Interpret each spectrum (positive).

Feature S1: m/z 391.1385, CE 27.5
x=201.091 y=1.00 assignment=C13H13O2+, x=227.107 y=0.48 assignment=C15H15O2+, x=287.128 y=0.36 assignment=C17H19O4+, x=123.044 y=0.20 assignment=C7H7O2+, x=79.055 y=0.18 assignment=C6H7+, x=131.049 y=0.16 assignment=C9H7O+, x=245.081 y=0.12 assignment=C14H13O4+, x=97.065 y=0.09 assignment=C6H9O+, x=147.044 y=0.09 assignment=C9H7O2+, x=188.083 y=0.09, x=145.065 y=0.09 assignment=C10H9O+, x=95.050 y=0.09 assignment=C6H7O+, x=269.117 y=0.08 assignment=C17H17O3+, x=129.070 y=0.08 assignment=C10H9+, x=202.097 y=0.07, x=133.065 y=0.07 assignment=C9H9O+, x=69.034 y=0.07 assignment=C4H5O+, x=81.071 y=0.07 assignment=C6H9+, x=199.112 y=0.06 assignment=C14H15O+, x=103.055 y=0.06 assignment=C8H7+, x=149.060 y=0.06 assignment=C9H9O2+, x=160.052 y=0.06, x=115.054 y=0.06 assignment=C9H7+, x=67.055 y=0.05 assignment=C5H7+, x=117.070 y=0.05 assignment=C9H9+, x=159.080 y=0.05 assignment=C11H11O+, x=157.065 y=0.05 assignment=C11H9O+, x=91.055 y=0.04 assignment=C7H7+
Interpretation: Tentative composition C20H23O8+. Estimated probability 0.76.

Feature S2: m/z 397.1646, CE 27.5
x=137.060 y=1.00 assignment=C8H9O2+, x=273.113 y=0.59 assignment=C16H17O4+, x=293.137 y=0.58, x=353.158 y=0.38, x=249.146 y=0.25, x=354.146 y=0.25 assignment=C21H22O5+•, x=213.091 y=0.22 assignment=C14H13O2+, x=351.122 y=0.20 assignment=C21H19O5+ (loss of C2H6O), x=243.101 y=0.18 assignment=C15H15O3+, x=198.068 y=0.15 assignment=C13H10O2+•, x=161.060 y=0.15 assignment=C10H9O2+, x=91.055 y=0.15 assignment=C7H7+, x=225.091 y=0.14 assignment=C15H13O2+, x=311.147 y=0.14, x=379.153 y=0.12, x=307.096 y=0.12, x=185.096 y=0.11 assignment=C13H13O+, x=151.075 y=0.11 assignment=C9H11O2+, x=199.075 y=0.11 assignment=C13H11O2+, x=321.115 y=0.11, x=85.029 y=0.10 assignment=C4H5O2+, x=308.102 y=0.09, x=215.106 y=0.09 assignment=C14H15O2+, x=122.036 y=0.09, x=236.127 y=0.09, x=182.072 y=0.08, x=159.080 y=0.08 assignment=C11H11O+, x=187.075 y=0.08 assignment=C12H11O2+
Interpretation: Composition C23H25O6+; not identified further. Estimated probability 0.98.

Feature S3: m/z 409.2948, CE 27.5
x=317.247 y=1.00 assignment=C21H33O2+ (loss of C3H8O3), x=165.128 y=0.89 assignment=C11H17O+, x=409.297 y=0.46 assignment=C24H41O5+ precursor, x=109.065 y=0.45 assignment=C7H9O+, x=81.071 y=0.37 assignment=C6H9+, x=335.258 y=0.33 assignment=C21H35O3+ (loss of C3H6O2), x=67.055 y=0.33 assignment=C5H7+, x=95.086 y=0.25 assignment=C7H11+, x=289.253 y=0.25 assignment=C20H33O+, x=79.055 y=0.20 assignment=C6H7+, x=93.071 y=0.20 assignment=C7H9+, x=105.070 y=0.19 assignment=C8H9+, x=95.050 y=0.19 assignment=C6H7O+, x=55.055 y=0.18 assignment=C4H7+, x=69.071 y=0.18 assignment=C5H9+, x=109.102 y=0.17 assignment=C8H13+, x=107.086 y=0.17 assignment=C8H11+, x=91.055 y=0.16 assignment=C7H7+, x=119.086 y=0.15 assignment=C9H11+, x=121.065 y=0.14 assignment=C8H9O+, x=71.086 y=0.13 assignment=C5H11+, x=391.286 y=0.12 assignment=C24H39O4+ (loss of H2O), x=145.101 y=0.11 assignment=C11H13+, x=99.081 y=0.11 assignment=C6H11O+, x=121.101 y=0.11 assignment=C9H13+, x=57.071 y=0.10 assignment=C4H9+, x=163.112 y=0.10 assignment=C11H15O+, x=209.190 y=0.10 assignment=C14H25O+
Interpretation: Ion C24H41O5+, likely [M+H]+ of C24H40O5; structure open. Class: Fatty Acyls. Estimated probability 0.78.

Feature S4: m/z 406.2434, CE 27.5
x=209.154 y=1.00 assignment=C13H21O2+, x=121.101 y=0.73 assignment=C9H13+, x=109.065 y=0.68 assignment=C7H9O+, x=81.071 y=0.61 assignment=C6H9+, x=107.086 y=0.42 assignment=C8H11+, x=83.050 y=0.36 assignment=C5H7O+, x=163.148 y=0.34 assignment=C12H19+, x=153.091 y=0.20 assignment=C9H13O2+, x=79.055 y=0.19 assignment=C6H7+, x=181.158 y=0.19 assignment=C12H21O+, x=149.133 y=0.18 assignment=C11H17+, x=93.070 y=0.18 assignment=C7H9+, x=85.029 y=0.17 assignment=C4H5O2+, x=95.086 y=0.17 assignment=C7H11+, x=191.143 y=0.17 assignment=C13H19O+, x=125.096 y=0.15 assignment=C8H13O+, x=109.102 y=0.13 assignment=C8H13+, x=83.086 y=0.12 assignment=C6H11+, x=69.071 y=0.12 assignment=C5H9+, x=135.081 y=0.11 assignment=C9H11O+, x=123.117 y=0.11 assignment=C9H15+, x=167.144 y=0.11 assignment=C11H19O+, x=137.133 y=0.10 assignment=C10H17+, x=133.102 y=0.10 assignment=C10H13+, x=97.065 y=0.09 assignment=C6H9O+, x=57.071 y=0.09 assignment=C4H9+, x=70.066 y=0.09, x=55.055 y=0.09 assignment=C4H7+
Interpretation: Composition C19H36NO8+; not identified further. Estimated probability 1.00.

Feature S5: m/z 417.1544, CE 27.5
x=167.070 y=1.00 assignment=C9H11O3+, x=181.050 y=0.43 assignment=C9H9O4+, x=417.154 y=0.19 assignment=C22H25O8+ precursor, x=173.060 y=0.14 assignment=C11H9O2+, x=387.143 y=0.11 assignment=C21H23O7+ (loss of CH2O), x=145.065 y=0.10 assignment=C10H9O+, x=191.070 y=0.09 assignment=C11H11O3+, x=123.044 y=0.08 assignment=C7H7O2+, x=233.081 y=0.07 assignment=C13H13O4+, x=107.050 y=0.07 assignment=C7H7O+, x=117.070 y=0.06 assignment=C9H9+, x=115.054 y=0.04 assignment=C9H7+, x=124.052 y=0.04, x=79.055 y=0.04, x=65.039 y=0.03, x=78.047 y=0.03, x=152.046 y=0.03
Interpretation: Composition C22H25O8+; not identified further. Estimated probability 0.99.
Ranked candidates for C22H26O9 [M+H-H2O]+: Ciwujiatone, COc1cc(C(=O)C2COC(c3cc(OC)c(O)c(OC)c3)C2CO)cc(OC)c1O 34% | none of these 66%

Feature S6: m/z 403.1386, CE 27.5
x=139.039 y=1.00 assignment=C7H7O3+, x=315.050 y=0.37 assignment=C16H11O7+ (loss of C5H12O), x=183.029 y=0.25 assignment=C8H7O5+, x=177.055 y=0.22 assignment=C10H9O3+, x=357.133 y=0.22 assignment=C20H21O6+ (loss of CH2O2), x=165.018 y=0.18 assignment=C8H5O4+, x=287.055 y=0.17 assignment=C15H11O6+, x=385.128 y=0.14 assignment=C21H21O7+ (loss of H2O), x=245.044 y=0.12 assignment=C13H9O5+, x=273.040 y=0.10 assignment=C14H9O6+, x=219.029 y=0.08 assignment=C11H7O5+, x=235.097 y=0.06 assignment=C13H15O4+, x=159.044 y=0.06 assignment=C10H7O2+, x=259.060 y=0.06 assignment=C14H11O5+, x=274.047 y=0.06, x=333.060 y=0.06 assignment=C16H13O8+ (loss of C5H10), x=329.138 y=0.05 assignment=C19H21O5+ (loss of C2H2O3), x=179.034 y=0.05 assignment=C9H7O4+, x=251.091 y=0.05 assignment=C13H15O5+, x=141.018 y=0.05 assignment=C6H5O4+, x=191.034 y=0.05 assignment=C10H7O4+, x=213.054 y=0.04 assignment=C13H9O3+, x=241.050 y=0.04 assignment=C14H9O4+, x=55.019 y=0.04 assignment=C3H3O+, x=167.034 y=0.04 assignment=C8H7O4+, x=149.023 y=0.04 assignment=C8H5O3+, x=121.029 y=0.04, x=263.055 y=0.04
Interpretation: Composition C21H23O8+; not identified further. Estimated probability 0.99.

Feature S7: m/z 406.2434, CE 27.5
x=209.154 y=1.00 assignment=C13H21O2+, x=109.065 y=0.60 assignment=C7H9O+, x=121.101 y=0.54 assignment=C9H13+, x=81.071 y=0.52 assignment=C6H9+, x=107.086 y=0.32 assignment=C8H11+, x=83.050 y=0.31 assignment=C5H7O+, x=163.148 y=0.28 assignment=C12H19+, x=167.143 y=0.25 assignment=C11H19O+, x=93.071 y=0.22 assignment=C7H9+, x=109.102 y=0.19 assignment=C8H13+, x=85.029 y=0.18 assignment=C4H5O2+, x=55.055 y=0.17 assignment=C4H7+, x=79.055 y=0.17 assignment=C6H7+, x=149.132 y=0.17 assignment=C11H17+, x=153.091 y=0.17 assignment=C9H13O2+, x=125.096 y=0.16 assignment=C8H13O+, x=173.132 y=0.15 assignment=C13H17+, x=151.112 y=0.14 assignment=C10H15O+, x=133.101 y=0.14 assignment=C10H13+, x=191.143 y=0.13 assignment=C13H19O+, x=69.985 y=0.13, x=83.086 y=0.13 assignment=C6H11+, x=95.086 y=0.12 assignment=C7H11+, x=105.070 y=0.12 assignment=C8H9+, x=181.159 y=0.11 assignment=C12H21O+, x=69.034 y=0.10 assignment=C4H5O+, x=67.055 y=0.10 assignment=C5H7+, x=97.065 y=0.10 assignment=C6H9O+
Interpretation: Ion C19H36NO8+, likely [M+NH4]+ of C19H32O8; structure open. Estimated probability 0.93.

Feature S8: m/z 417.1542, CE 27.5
x=167.070 y=1.00 assignment=C9H11O3+, x=181.050 y=0.36 assignment=C9H9O4+, x=417.154 y=0.22 assignment=C22H25O8+ precursor, x=173.060 y=0.16 assignment=C11H9O2+, x=387.144 y=0.15 assignment=C21H23O7+ (loss of CH2O), x=145.065 y=0.09 assignment=C10H9O+, x=233.081 y=0.09 assignment=C13H13O4+, x=191.070 y=0.07 assignment=C11H11O3+, x=123.044 y=0.07 assignment=C7H7O2+, x=117.070 y=0.05 assignment=C9H9+, x=235.096 y=0.04, x=103.055 y=0.04, x=115.055 y=0.03, x=205.086 y=0.03
Interpretation: Composition C22H25O8+; not identified further. Class: Furanoid lignans. Estimated probability 0.99.
Ranked candidates for C22H26O9 [M+H-H2O]+: Ciwujiatone, COc1cc(C(=O)C2COC(c3cc(OC)c(O)c(OC)c3)C2CO)cc(OC)c1O 34% | none of these 66%

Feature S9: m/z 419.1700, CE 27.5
x=181.050 y=1.00 assignment=C9H9O4+, x=209.081 y=0.89 assignment=C11H13O4+, x=167.070 y=0.71 assignment=C9H11O3+, x=55.019 y=0.59 assignment=C3H3O+, x=177.055 y=0.54 assignment=C10H9O3+, x=191.070 y=0.41 assignment=C11H11O3+, x=149.060 y=0.20 assignment=C9H9O2+, x=105.070 y=0.18 assignment=C8H9+, x=103.055 y=0.18 assignment=C8H7+, x=161.060 y=0.14 assignment=C10H9O2+, x=133.065 y=0.13 assignment=C9H9O+, x=205.086 y=0.12 assignment=C12H13O3+, x=131.049 y=0.12 assignment=C9H7O+, x=107.050 y=0.12 assignment=C7H7O+, x=65.039 y=0.11 assignment=C5H5+, x=163.075 y=0.11 assignment=C10H11O2+, x=85.029 y=0.10 assignment=C4H5O2+, x=171.065 y=0.10 assignment=C8H11O4+, x=401.160 y=0.10 assignment=C22H25O7+ (loss of H2O), x=123.044 y=0.09 assignment=C7H7O2+, x=79.055 y=0.09 assignment=C6H7+, x=419.168 y=0.09 assignment=C22H27O8+ precursor, x=159.081 y=0.08 assignment=C11H11O+, x=219.102 y=0.08 assignment=C13H15O3+, x=249.113 y=0.08 assignment=C14H17O4+, x=95.050 y=0.07 assignment=C6H7O+, x=247.097 y=0.07 assignment=C14H15O4+, x=67.055 y=0.07 assignment=C5H7+
Interpretation: Composition C22H27O8+; not identified further. Estimated probability 1.00.
Ranked candidates: syringaresinol, COc1cc(C2OCC3C(c4cc(OC)c(O)c(OC)c4)OCC23)cc(OC)c1O as [M+H]+ 14% | COc1cc(C(O)C(CO)Oc2c(OC)cc(C=CCO)cc2OC)cc(OC)c1O as [M+H-H2O]+ 4% | COc1cc(C2OC(c3cc(OC)c(O)c(OC)c3)C(CO)C2CO)cc(OC)c1O as [M+H-H2O]+ 4% | none of these 78%

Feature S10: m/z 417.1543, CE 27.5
x=167.070 y=1.00 assignment=C9H11O3+, x=181.050 y=0.31 assignment=C9H9O4+, x=417.154 y=0.20 assignment=C22H25O8+ precursor, x=173.060 y=0.15 assignment=C11H9O2+, x=387.144 y=0.12 assignment=C21H23O7+ (loss of CH2O), x=145.065 y=0.09 assignment=C10H9O+, x=123.044 y=0.07 assignment=C7H7O2+, x=233.081 y=0.07 assignment=C13H13O4+, x=117.070 y=0.05 assignment=C9H9+, x=191.071 y=0.05 assignment=C11H11O3+, x=107.049 y=0.04 assignment=C7H7O+, x=235.096 y=0.04, x=115.055 y=0.03, x=79.055 y=0.03, x=124.052 y=0.03, x=205.087 y=0.03
Interpretation: Composition C22H25O8+; not identified further. Class: Furanoid lignans. Estimated probability 0.99.
Ranked candidates for C22H26O9 [M+H-H2O]+: Ciwujiatone, COc1cc(C(=O)C2COC(c3cc(OC)c(O)c(OC)c3)C2CO)cc(OC)c1O 34% | none of these 66%

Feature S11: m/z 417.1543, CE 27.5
x=167.070 y=1.00 assignment=C9H11O3+, x=417.154 y=0.23 assignment=C22H25O8+ precursor, x=181.050 y=0.21 assignment=C9H9O4+, x=173.060 y=0.14 assignment=C11H9O2+, x=387.144 y=0.13 assignment=C21H23O7+ (loss of CH2O), x=145.065 y=0.10 assignment=C10H9O+, x=233.081 y=0.09 assignment=C13H13O4+, x=123.044 y=0.08 assignment=C7H7O2+, x=117.070 y=0.05 assignment=C9H9+, x=235.096 y=0.04, x=205.085 y=0.03, x=78.047 y=0.03
Interpretation: Composition C22H25O8+; not identified further. Class: Furanoid lignans. Estimated probability 0.99.
Ranked candidates for C22H26O9 [M+H-H2O]+: Ciwujiatone, COc1cc(C(=O)C2COC(c3cc(OC)c(O)c(OC)c3)C2CO)cc(OC)c1O 34% | none of these 66%

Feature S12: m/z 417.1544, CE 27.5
x=167.070 y=1.00 assignment=C9H11O3+, x=181.050 y=0.34 assignment=C9H9O4+, x=417.155 y=0.18 assignment=C22H25O8+ precursor, x=173.060 y=0.15 assignment=C11H9O2+, x=387.144 y=0.11 assignment=C21H23O7+ (loss of CH2O), x=145.065 y=0.09 assignment=C10H9O+, x=191.070 y=0.09 assignment=C11H11O3+, x=123.044 y=0.09 assignment=C7H7O2+, x=233.081 y=0.08 assignment=C13H13O4+, x=117.070 y=0.06 assignment=C9H9+, x=103.055 y=0.05 assignment=C8H7+, x=107.050 y=0.04 assignment=C7H7O+, x=115.054 y=0.04 assignment=C9H7+, x=124.052 y=0.03, x=205.086 y=0.03
Interpretation: Composition C22H25O8+; not identified further. Estimated probability 0.99.
Ranked candidates for C22H26O9 [M+H-H2O]+: Ciwujiatone, COc1cc(C(=O)C2COC(c3cc(OC)c(O)c(OC)c3)C2CO)cc(OC)c1O 34% | none of these 66%

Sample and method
Organism listed for the study: Indigofera bungeana
Mass spectrometer: Q Exactive
Data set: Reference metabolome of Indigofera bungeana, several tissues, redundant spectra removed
